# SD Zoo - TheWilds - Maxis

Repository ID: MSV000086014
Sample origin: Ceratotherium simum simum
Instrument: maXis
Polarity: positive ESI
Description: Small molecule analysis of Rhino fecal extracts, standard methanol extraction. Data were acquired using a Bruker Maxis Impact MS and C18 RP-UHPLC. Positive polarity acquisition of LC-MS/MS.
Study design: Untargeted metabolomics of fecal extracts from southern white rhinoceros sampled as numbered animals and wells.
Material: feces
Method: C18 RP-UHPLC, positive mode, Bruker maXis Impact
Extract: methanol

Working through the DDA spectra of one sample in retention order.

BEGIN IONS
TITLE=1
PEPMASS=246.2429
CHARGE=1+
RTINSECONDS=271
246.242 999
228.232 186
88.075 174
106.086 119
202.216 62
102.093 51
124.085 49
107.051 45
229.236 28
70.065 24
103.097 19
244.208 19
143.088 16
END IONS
Composition C14H32NO2+; not identified further.
Peaks:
202.216 C12H28NO+
228.232 C14H30NO+
246.242 C14H32NO2+ precursor

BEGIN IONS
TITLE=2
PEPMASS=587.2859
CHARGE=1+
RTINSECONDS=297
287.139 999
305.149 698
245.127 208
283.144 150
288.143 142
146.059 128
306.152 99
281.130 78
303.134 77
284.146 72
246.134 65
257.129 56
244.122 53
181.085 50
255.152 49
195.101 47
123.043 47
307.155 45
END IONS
Likely formula C33H38N4O6 ([M+H]+, ion C33H39N4O6+). Likely class: Tetrapyrroles and derivatives.
Chance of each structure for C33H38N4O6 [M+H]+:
CC=C1C(=Cc2[nH]c(C=c3[nH]c(=CC4=NC(=O)C(CC)=C4C)c(C)c3CCC(=O)O)c(CCC(=O)O)c2C)N=C(O)C1C: 0.11
something else: 0.89
Peaks:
146.059 C7H6N4+•
246.134 C11H20NO5+
257.129 C15H17N2O2+
283.144 C17H19N2O2+
287.139 C16H19N2O3+
303.134 C16H19N2O4+
305.149 C16H21N2O4+

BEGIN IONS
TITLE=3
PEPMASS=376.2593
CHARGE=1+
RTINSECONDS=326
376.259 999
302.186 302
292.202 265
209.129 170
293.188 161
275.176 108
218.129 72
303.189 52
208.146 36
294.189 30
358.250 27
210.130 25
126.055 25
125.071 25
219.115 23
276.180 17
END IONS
Composition C21H34N3O3+; not identified further. Likely class: Benzene and substituted derivatives.
Peaks:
125.071 C6H9N2O+
126.055 C6H8NO2+
208.146 C13H20O2+•
209.129 C11H17N2O2+
218.129 C12H16N3O+
275.176 C16H23N2O2+
292.202 C16H26N3O2+
293.188 C19H23N3+•
302.186 C17H24N3O2+
358.250 C21H32N3O2+
376.259 C21H34N3O3+ precursor

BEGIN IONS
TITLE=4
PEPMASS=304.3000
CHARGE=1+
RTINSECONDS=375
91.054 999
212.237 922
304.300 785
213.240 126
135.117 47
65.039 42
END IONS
Composition C21H38N+; not identified further. Likely class: Benzene and substituted derivatives.
Peaks:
65.039 C5H5+
91.054 C7H7+
135.117 C10H15+
212.237 C14H30N+
304.300 C21H38N+ precursor

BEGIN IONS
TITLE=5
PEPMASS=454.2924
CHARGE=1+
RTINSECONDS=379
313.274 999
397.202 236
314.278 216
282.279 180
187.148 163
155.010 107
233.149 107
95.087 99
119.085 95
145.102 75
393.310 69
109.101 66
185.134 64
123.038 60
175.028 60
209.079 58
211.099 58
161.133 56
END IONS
Lipid: LPE 16:0 (C21H44NO7P, [M+H]+).
Peaks:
109.101 C8H13+
119.085 C9H11+
145.102 C11H13+
155.010 C3H8O5P+
161.133 C12H17+
187.148 C14H19+
282.279 C18H36NO+
313.274 C19H37O3+

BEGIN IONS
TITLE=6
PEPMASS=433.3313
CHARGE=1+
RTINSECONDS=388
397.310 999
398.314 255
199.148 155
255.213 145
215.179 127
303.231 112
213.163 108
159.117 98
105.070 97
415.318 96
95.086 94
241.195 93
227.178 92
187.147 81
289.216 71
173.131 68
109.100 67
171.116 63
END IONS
[M+H-H2O]+ of trihydroxycholestanoic acid (C27H46O5); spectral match. CC(CCCC(C)C1CCC2C3C(O)CC4CC(O)CCC4(C)C3CC(O)C12C)C(=O)O. Compound class: Lipids and lipid-like molecules > Steroids and steroid derivatives.
Peaks:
95.086 C7H11+
105.070 C8H9+
159.117 C12H15+
187.147 C14H19+
199.148 C15H19+
213.163 C16H21+
215.179 C16H23+
241.195 C18H25+
289.216 C19H29O2+
303.231 C20H31O2+
397.310 C27H41O2+

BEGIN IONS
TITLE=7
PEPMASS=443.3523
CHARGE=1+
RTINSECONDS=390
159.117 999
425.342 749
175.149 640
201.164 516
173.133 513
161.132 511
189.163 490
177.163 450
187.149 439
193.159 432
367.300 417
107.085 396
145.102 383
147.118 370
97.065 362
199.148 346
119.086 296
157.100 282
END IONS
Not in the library, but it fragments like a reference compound (C=C(C)C1CCC2(C(=O)O)CCC3(C)C(CCC4C5(C)CCC(=O)C(C)(C)C5C(O)CC43C)C12) offset by -27.9949 = -CO. Likely C29H46O3, observed as [M+H]+. The scaffold is a hypothesis.
Peaks:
107.085 C8H11+
119.086 C9H11+
145.102 C11H13+
159.117 C12H15+
161.132 C12H17+
173.133 C13H17+
175.149 C13H19+
177.163 C13H21+
187.149 C14H19+
193.159 C13H21O+
199.148 C15H19+
201.164 C15H21+
425.342 C29H45O2+

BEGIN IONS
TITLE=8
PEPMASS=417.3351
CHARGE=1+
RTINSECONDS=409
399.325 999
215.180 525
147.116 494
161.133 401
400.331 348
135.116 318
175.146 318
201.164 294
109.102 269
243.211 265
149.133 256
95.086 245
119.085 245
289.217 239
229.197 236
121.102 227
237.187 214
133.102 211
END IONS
Composition C27H45O3+; not identified further. Likely class: Steroids and steroid derivatives.
Peaks:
95.086 C7H11+
109.102 C8H13+
119.085 C9H11+
121.102 C9H13+
133.102 C10H13+
135.116 C10H15+
147.116 C11H15+
149.133 C11H17+
161.133 C12H17+
201.164 C15H21+
215.180 C16H23+
243.211 C18H27+
289.217 C19H29O2+
399.325 C27H43O2+

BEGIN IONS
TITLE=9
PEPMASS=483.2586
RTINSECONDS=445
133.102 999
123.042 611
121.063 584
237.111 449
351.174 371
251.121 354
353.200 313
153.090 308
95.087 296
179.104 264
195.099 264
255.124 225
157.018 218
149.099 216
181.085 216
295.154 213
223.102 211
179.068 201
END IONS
No annotation.

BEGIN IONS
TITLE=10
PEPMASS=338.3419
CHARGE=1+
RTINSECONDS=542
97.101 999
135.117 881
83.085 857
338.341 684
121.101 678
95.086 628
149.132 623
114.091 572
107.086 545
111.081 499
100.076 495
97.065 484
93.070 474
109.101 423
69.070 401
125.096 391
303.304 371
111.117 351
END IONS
Composition C22H44NO+; not identified further. Likely class: Fatty Acyls.
Peaks:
69.070 C5H9+
83.085 C6H11+
93.070 C7H9+
95.086 C7H11+
97.065 C6H9O+
97.101 C7H13+
100.076 C5H10NO+
107.086 C8H11+
109.101 C8H13+
111.081 C7H11O+
111.117 C8H15+
114.091 C6H12NO+
121.101 C9H13+
125.096 C8H13O+
135.117 C10H15+
149.132 C11H17+
303.304 C22H39+
338.341 C22H44NO+ precursor
